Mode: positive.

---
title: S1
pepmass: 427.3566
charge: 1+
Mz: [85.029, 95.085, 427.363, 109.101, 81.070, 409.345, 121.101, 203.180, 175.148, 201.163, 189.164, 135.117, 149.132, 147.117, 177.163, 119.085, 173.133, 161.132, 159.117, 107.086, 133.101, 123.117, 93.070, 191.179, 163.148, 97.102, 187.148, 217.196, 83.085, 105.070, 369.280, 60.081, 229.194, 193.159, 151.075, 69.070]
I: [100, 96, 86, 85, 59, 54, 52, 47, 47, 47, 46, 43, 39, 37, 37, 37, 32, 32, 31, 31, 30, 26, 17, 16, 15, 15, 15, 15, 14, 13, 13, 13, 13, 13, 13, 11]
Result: Unassigned. Retention time: 7.0 min.

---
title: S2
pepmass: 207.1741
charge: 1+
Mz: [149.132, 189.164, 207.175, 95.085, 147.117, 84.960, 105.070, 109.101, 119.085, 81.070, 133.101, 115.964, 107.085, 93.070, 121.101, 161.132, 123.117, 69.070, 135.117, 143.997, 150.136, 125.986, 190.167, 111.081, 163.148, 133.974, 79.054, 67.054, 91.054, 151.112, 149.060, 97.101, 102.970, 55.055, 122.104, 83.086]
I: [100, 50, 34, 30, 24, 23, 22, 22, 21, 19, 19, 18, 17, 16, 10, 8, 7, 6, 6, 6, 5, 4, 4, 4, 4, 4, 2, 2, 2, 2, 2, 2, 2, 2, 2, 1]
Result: Ion formula C14H23O+; adduct and structure open. Estimated probability 1.00. Retention time: 7.1 min.
Fragment ions: m/z 207.175 C14H23O+ precursor; m/z 189.164 C14H21+ loss of H2O; m/z 161.132 C12H17+ loss of C2H6O; m/z 149.132 C11H17+ loss of C3H6O; m/z 147.117 C11H15+ loss of C3H8O; m/z 135.117 C10H15+ loss of C4H8O; m/z 133.101 C10H13+ loss of C4H10O; m/z 123.117 C9H15+ loss of C5H8O; m/z 121.101 C9H13+ loss of C5H10O; m/z 119.085 C9H11+ loss of C5H12O; m/z 109.101 C8H13+ loss of C6H10O; m/z 107.085 C8H11+; m/z 105.070 C8H9+; m/z 95.085 C7H11+; m/z 93.070 C7H9+; m/z 81.070 C6H9+; m/z 69.070 C5H9+

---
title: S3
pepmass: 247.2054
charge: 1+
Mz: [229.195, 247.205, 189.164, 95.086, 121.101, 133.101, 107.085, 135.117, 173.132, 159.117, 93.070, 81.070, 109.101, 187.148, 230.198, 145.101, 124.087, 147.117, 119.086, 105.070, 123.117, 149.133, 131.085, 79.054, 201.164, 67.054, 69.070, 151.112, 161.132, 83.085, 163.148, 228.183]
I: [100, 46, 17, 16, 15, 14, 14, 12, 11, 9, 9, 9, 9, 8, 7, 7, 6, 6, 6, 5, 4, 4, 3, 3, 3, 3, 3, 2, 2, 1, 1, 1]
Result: Ion formula C17H27O+; adduct and structure open. Estimated probability 1.00. Retention time: 7.1 min.
Possible structures for C17H26O [M+H]+ (probability): 13% CC(=O)CC1(C)C2CC3(CC=C2C)C(C)CCC13; 3% CCC=CCC=CCC=CCC=CCCC(C)=O (in silico); 84% other
Fragment ions: m/z 247.205 C17H27O+ precursor; m/z 229.195 C17H25+ loss of H2O; m/z 189.164 C14H21+ loss of C3H6O; m/z 187.148 C14H19+ loss of C3H8O; m/z 173.132 C13H17+ loss of C4H10O; m/z 159.117 C12H15+ loss of C5H12O; m/z 147.117 C11H15+; m/z 145.101 C11H13+; m/z 135.117 C10H15+; m/z 133.101 C10H13+; m/z 123.117 C9H15+; m/z 121.101 C9H13+; m/z 119.086 C9H11+; m/z 109.101 C8H13+; m/z 107.085 C8H11+; m/z 105.070 C8H9+; m/z 95.086 C7H11+; m/z 93.070 C7H9+; m/z 81.070 C6H9+

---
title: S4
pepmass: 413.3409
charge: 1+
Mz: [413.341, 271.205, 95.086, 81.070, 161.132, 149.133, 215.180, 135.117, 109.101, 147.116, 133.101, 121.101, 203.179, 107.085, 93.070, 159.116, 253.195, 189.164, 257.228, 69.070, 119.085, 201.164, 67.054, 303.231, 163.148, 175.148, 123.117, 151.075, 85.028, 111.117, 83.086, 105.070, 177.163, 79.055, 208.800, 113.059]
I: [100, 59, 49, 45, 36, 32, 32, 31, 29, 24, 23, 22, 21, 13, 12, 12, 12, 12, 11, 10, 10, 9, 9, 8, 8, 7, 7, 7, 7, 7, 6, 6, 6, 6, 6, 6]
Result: Ion formula C28H45O2+; adduct and structure open. Estimated probability 1.00. Retention time: 7.0 min.
Fragment ions: m/z 413.341 C28H45O2+ precursor; m/z 303.231 C20H31O2+; m/z 271.205 C19H27O+; m/z 257.228 C19H29+; m/z 253.195 C19H25+; m/z 215.180 C16H23+; m/z 203.179 C15H23+; m/z 201.164 C15H21+; m/z 189.164 C14H21+; m/z 177.163 C13H21+; m/z 175.148 C13H19+; m/z 163.148 C12H19+; m/z 161.132 C12H17+; m/z 159.116 C12H15+; m/z 151.075 C9H11O2+; m/z 149.133 C11H17+; m/z 147.116 C11H15+; m/z 135.117 C10H15+; m/z 133.101 C10H13+; m/z 123.117 C9H15+; m/z 121.101 C9H13+; m/z 119.085 C9H11+; m/z 113.059 C6H9O2+; m/z 111.117 C8H15+; m/z 109.101 C8H13+; m/z 107.085 C8H11+; m/z 105.070 C8H9+; m/z 95.086 C7H11+; m/z 93.070 C7H9+; m/z 85.028 C4H5O2+; m/z 83.086 C6H11+; m/z 81.070 C6H9+; m/z 79.055 C6H7+; m/z 69.070 C5H9+; m/z 67.054 C5H7+

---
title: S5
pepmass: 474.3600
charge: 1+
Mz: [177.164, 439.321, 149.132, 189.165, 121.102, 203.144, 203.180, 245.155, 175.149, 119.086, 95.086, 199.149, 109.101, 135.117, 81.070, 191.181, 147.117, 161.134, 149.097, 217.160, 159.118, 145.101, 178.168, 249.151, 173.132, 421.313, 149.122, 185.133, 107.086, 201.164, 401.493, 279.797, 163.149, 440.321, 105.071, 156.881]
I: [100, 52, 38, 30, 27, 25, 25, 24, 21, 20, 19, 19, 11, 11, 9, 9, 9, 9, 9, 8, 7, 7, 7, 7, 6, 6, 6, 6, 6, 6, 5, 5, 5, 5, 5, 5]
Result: Ion C29H48NO4+, likely [M+NH4]+ of C29H44O4; structure open. Estimated probability 0.98. Retention time: 7.0 min.
Possible structures for C29H44O4 [M+NH4]+ (probability): 18% CC(C)=CCCC1=C2C(CC3(C)C2CC(O)C2C4(C)CCC(O)C(C)C4CCC23C)OC1=O; 5% CC12CCC(C(=O)O)CC1C1=CC(=O)C3C4(C)CCC(O)C(C)(C)C4CCC3(C)C1(C)CC2; 77% other
Fragment ions: m/z 439.321 C29H43O3+ loss of H2O + NH3; m/z 203.180 C15H23+; m/z 203.144 C14H19O+; m/z 201.164 C15H21+; m/z 199.149 C15H19+; m/z 189.165 C14H21+; m/z 185.133 C14H17+; m/z 177.164 C13H21+; m/z 175.149 C13H19+; m/z 173.132 C13H17+; m/z 163.149 C12H19+; m/z 159.118 C12H15+; m/z 149.132 C11H17+; m/z 149.097 C10H13O+; m/z 147.117 C11H15+; m/z 145.101 C11H13+; m/z 135.117 C10H15+; m/z 121.102 C9H13+; m/z 119.086 C9H11+; m/z 109.101 C8H13+; m/z 107.086 C8H11+; m/z 105.071 C8H9+; m/z 95.086 C7H11+; m/z 81.070 C6H9+

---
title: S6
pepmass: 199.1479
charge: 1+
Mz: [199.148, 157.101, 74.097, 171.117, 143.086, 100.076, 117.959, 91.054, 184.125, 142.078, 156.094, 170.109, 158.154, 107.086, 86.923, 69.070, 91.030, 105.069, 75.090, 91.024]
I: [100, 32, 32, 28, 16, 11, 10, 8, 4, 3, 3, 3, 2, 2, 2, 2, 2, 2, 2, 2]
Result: Ion formula C15H19+; adduct and structure open. Estimated probability 1.00. Retention time: 7.0 min.
Fragment ions: m/z 199.148 C15H19+ precursor; m/z 184.125 C14H16+•; m/z 171.117 C13H15+ loss of C2H4; m/z 157.101 C12H13+ loss of C3H6; m/z 143.086 C11H11+ loss of C4H8; m/z 142.078 C11H10+•; m/z 107.086 C8H11+ loss of C7H8; m/z 105.069 C8H9+ loss of C7H10; m/z 91.054 C7H7+; m/z 69.070 C5H9+

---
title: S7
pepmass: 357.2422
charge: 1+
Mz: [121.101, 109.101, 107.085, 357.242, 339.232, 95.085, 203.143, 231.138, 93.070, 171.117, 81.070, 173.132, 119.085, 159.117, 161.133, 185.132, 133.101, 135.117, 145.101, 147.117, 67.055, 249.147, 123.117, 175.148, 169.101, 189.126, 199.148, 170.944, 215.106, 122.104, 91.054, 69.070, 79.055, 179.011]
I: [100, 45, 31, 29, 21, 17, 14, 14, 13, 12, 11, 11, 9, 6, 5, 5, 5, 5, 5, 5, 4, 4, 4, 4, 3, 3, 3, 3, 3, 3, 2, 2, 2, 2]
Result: Ion formula C23H33O3+; adduct and structure open. Estimated probability 0.99. Retention time: 7.1 min.
Fragment ions: m/z 357.242 C23H33O3+ precursor; m/z 339.232 C23H31O2+ loss of H2O; m/z 231.138 C15H19O2+; m/z 203.143 C14H19O+; m/z 185.132 C14H17+; m/z 173.132 C13H17+; m/z 171.117 C13H15+; m/z 161.133 C12H17+; m/z 159.117 C12H15+; m/z 147.117 C11H15+; m/z 145.101 C11H13+; m/z 135.117 C10H15+; m/z 133.101 C10H13+; m/z 123.117 C9H15+; m/z 121.101 C9H13+; m/z 119.085 C9H11+; m/z 109.101 C8H13+; m/z 107.085 C8H11+; m/z 95.085 C7H11+; m/z 93.070 C7H9+; m/z 81.070 C6H9+; m/z 67.055 C5H7+

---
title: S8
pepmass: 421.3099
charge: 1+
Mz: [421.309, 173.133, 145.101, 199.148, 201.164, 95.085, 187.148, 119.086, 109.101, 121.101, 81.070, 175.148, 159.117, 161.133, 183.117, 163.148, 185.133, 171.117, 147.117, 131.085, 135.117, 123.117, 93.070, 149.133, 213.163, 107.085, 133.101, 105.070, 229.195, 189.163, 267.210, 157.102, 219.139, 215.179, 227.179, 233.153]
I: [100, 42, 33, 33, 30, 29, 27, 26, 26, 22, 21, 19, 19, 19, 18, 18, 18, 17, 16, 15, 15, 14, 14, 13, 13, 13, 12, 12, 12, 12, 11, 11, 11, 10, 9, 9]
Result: Ion formula C29H41O2+; adduct and structure open. Estimated probability 0.99. Retention time: 7.1 min.
Fragment ions: m/z 421.309 C29H41O2+ precursor; m/z 267.210 C20H27+; m/z 233.153 C15H21O2+; m/z 229.195 C17H25+; m/z 227.179 C17H23+; m/z 219.139 C14H19O2+; m/z 215.179 C16H23+; m/z 213.163 C16H21+; m/z 201.164 C15H21+; m/z 199.148 C15H19+; m/z 189.163 C14H21+; m/z 187.148 C14H19+; m/z 185.133 C14H17+; m/z 183.117 C14H15+; m/z 175.148 C13H19+; m/z 173.133 C13H17+; m/z 171.117 C13H15+; m/z 163.148 C12H19+; m/z 161.133 C12H17+; m/z 159.117 C12H15+; m/z 157.102 C12H13+; m/z 149.133 C11H17+; m/z 147.117 C11H15+; m/z 145.101 C11H13+; m/z 135.117 C10H15+; m/z 133.101 C10H13+; m/z 131.085 C10H11+; m/z 123.117 C9H15+; m/z 121.101 C9H13+; m/z 119.086 C9H11+; m/z 109.101 C8H13+; m/z 107.085 C8H11+; m/z 105.070 C8H9+; m/z 95.085 C7H11+; m/z 93.070 C7H9+; m/z 81.070 C6H9+

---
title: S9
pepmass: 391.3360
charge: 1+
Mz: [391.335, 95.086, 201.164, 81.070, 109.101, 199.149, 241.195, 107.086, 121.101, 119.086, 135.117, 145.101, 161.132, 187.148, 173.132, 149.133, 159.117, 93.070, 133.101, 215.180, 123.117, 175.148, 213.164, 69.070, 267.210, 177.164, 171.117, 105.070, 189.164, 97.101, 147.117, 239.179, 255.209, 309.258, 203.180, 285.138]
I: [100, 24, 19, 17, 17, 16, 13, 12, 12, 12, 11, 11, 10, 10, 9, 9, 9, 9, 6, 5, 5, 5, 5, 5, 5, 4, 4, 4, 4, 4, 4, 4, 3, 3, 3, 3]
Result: Ion formula C29H43+; adduct and structure open. This ion alone may not settle the call. Estimated probability 0.95. Retention time: 7.0 min.
Fragment ions: m/z 391.335 C29H43+ precursor; m/z 309.258 C23H33+ loss of C6H10; m/z 267.210 C20H27+; m/z 241.195 C18H25+; m/z 239.179 C18H23+; m/z 215.180 C16H23+; m/z 213.164 C16H21+; m/z 203.180 C15H23+; m/z 201.164 C15H21+; m/z 199.149 C15H19+; m/z 189.164 C14H21+; m/z 187.148 C14H19+; m/z 177.164 C13H21+; m/z 175.148 C13H19+; m/z 173.132 C13H17+; m/z 171.117 C13H15+; m/z 161.132 C12H17+; m/z 159.117 C12H15+; m/z 149.133 C11H17+; m/z 147.117 C11H15+; m/z 145.101 C11H13+; m/z 135.117 C10H15+; m/z 133.101 C10H13+; m/z 123.117 C9H15+; m/z 121.101 C9H13+; m/z 119.086 C9H11+; m/z 109.101 C8H13+; m/z 107.086 C8H11+; m/z 105.070 C8H9+; m/z 97.101 C7H13+; m/z 95.086 C7H11+; m/z 93.070 C7H9+; m/z 81.070 C6H9+; m/z 69.070 C5H9+

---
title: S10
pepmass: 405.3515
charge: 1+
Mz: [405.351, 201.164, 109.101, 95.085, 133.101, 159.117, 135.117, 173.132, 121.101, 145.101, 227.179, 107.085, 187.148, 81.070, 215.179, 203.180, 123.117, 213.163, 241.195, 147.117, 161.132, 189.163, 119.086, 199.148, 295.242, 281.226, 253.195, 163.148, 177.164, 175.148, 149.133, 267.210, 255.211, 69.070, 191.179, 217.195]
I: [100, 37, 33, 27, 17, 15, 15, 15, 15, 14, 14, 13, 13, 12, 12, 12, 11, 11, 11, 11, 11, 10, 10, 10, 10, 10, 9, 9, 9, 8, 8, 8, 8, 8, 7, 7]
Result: Ion formula C30H45+; adduct and structure open. Estimated probability 0.98. Retention time: 7.1 min.
Fragment ions: m/z 405.351 C30H45+ precursor; m/z 295.242 C22H31+; m/z 281.226 C21H29+; m/z 267.210 C20H27+; m/z 255.211 C19H27+; m/z 253.195 C19H25+; m/z 241.195 C18H25+; m/z 227.179 C17H23+; m/z 217.195 C16H25+; m/z 215.179 C16H23+; m/z 213.163 C16H21+; m/z 203.180 C15H23+; m/z 201.164 C15H21+; m/z 199.148 C15H19+; m/z 191.179 C14H23+; m/z 189.163 C14H21+; m/z 187.148 C14H19+; m/z 177.164 C13H21+; m/z 175.148 C13H19+; m/z 173.132 C13H17+; m/z 163.148 C12H19+; m/z 161.132 C12H17+; m/z 159.117 C12H15+; m/z 149.133 C11H17+; m/z 147.117 C11H15+; m/z 145.101 C11H13+; m/z 135.117 C10H15+; m/z 133.101 C10H13+; m/z 123.117 C9H15+; m/z 121.101 C9H13+; m/z 119.086 C9H11+; m/z 109.101 C8H13+; m/z 107.085 C8H11+; m/z 95.085 C7H11+; m/z 81.070 C6H9+; m/z 69.070 C5H9+

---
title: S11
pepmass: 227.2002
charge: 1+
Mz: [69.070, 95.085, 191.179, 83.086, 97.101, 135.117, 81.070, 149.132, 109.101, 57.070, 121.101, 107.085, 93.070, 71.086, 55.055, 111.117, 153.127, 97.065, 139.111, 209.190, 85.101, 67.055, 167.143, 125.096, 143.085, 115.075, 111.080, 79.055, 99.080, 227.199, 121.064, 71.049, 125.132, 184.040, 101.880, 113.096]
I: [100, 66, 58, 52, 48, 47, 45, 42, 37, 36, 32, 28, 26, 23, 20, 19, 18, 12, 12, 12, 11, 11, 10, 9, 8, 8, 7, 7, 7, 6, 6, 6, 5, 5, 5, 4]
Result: Ion formula C14H27O2+; adduct and structure open. Estimated probability 1.00. Retention time: 7.0 min.
Fragment ions: m/z 227.199 C14H27O2+ precursor; m/z 209.190 C14H25O+ loss of H2O; m/z 191.179 C14H23+ loss of 2 H2O; m/z 167.143 C11H19O+ loss of C3H8O; m/z 153.127 C10H17O+ loss of C4H10O; m/z 149.132 C11H17+ loss of C3H10O2; m/z 139.111 C9H15O+ loss of C5H12O; m/z 125.132 C9H17+; m/z 125.096 C8H13O+; m/z 121.101 C9H13+; m/z 115.075 C6H11O2+; m/z 113.096 C7H13O+; m/z 111.117 C8H15+; m/z 111.080 C7H11O+; m/z 109.101 C8H13+; m/z 107.085 C8H11+; m/z 99.080 C6H11O+; m/z 97.101 C7H13+; m/z 97.065 C6H9O+; m/z 95.085 C7H11+; m/z 93.070 C7H9+; m/z 85.101 C6H13+; m/z 83.086 C6H11+; m/z 81.070 C6H9+; m/z 79.055 C6H7+; m/z 71.086 C5H11+; m/z 71.049 C4H7O+; m/z 69.070 C5H9+; m/z 67.055 C5H7+; m/z 57.070 C4H9+; m/z 55.055 C4H7+

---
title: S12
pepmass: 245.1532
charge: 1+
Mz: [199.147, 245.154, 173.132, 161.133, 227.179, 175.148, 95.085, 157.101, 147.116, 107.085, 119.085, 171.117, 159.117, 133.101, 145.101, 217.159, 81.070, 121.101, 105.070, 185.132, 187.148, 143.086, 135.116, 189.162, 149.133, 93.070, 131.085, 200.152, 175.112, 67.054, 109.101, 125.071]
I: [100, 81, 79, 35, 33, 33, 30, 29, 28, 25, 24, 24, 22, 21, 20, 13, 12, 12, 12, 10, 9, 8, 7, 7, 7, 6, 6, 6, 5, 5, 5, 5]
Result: Ion formula C16H21O2+; adduct and structure open. Estimated probability 0.99. Retention time: 7.1 min.
Fragment ions: m/z 245.154 C16H21O2+ precursor; m/z 217.159 C15H21O+ loss of CO; m/z 199.147 C15H19+ loss of CH2O2; m/z 187.148 C14H19+ loss of C2H2O2; m/z 185.132 C14H17+ loss of C2H4O2; m/z 175.148 C13H19+ loss of C3H2O2; m/z 175.112 C12H15O+ loss of C4H6O; m/z 173.132 C13H17+ loss of C3H4O2; m/z 171.117 C13H15+ loss of C3H6O2; m/z 161.133 C12H17+ loss of C4H4O2; m/z 159.117 C12H15+ loss of C4H6O2; m/z 157.101 C12H13+ loss of C4H8O2; m/z 149.133 C11H17+ loss of C5H4O2; m/z 147.116 C11H15+ loss of C5H6O2; m/z 145.101 C11H13+; m/z 143.086 C11H11+; m/z 135.116 C10H15+; m/z 133.101 C10H13+; m/z 131.085 C10H11+; m/z 121.101 C9H13+; m/z 119.085 C9H11+; m/z 109.101 C8H13+; m/z 107.085 C8H11+; m/z 105.070 C8H9+; m/z 95.085 C7H11+; m/z 93.070 C7H9+; m/z 81.070 C6H9+; m/z 67.054 C5H7+

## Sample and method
Organism: Mus musculus
Mass spectrometer: Q Exactive
Preparation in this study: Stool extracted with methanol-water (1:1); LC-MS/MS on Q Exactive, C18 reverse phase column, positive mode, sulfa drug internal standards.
Treatment: BBS (control)
Sleep: sleep deprivation
Strain: C57BL/6N
Method: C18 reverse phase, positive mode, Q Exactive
Extract: methanol-water (1:1)
Latitude and longitude as deposited: 42.06 N, 87.67 W
Time: pre sleep deprivation
Material: stool
Project: ONR Primary - Stool
MassIVE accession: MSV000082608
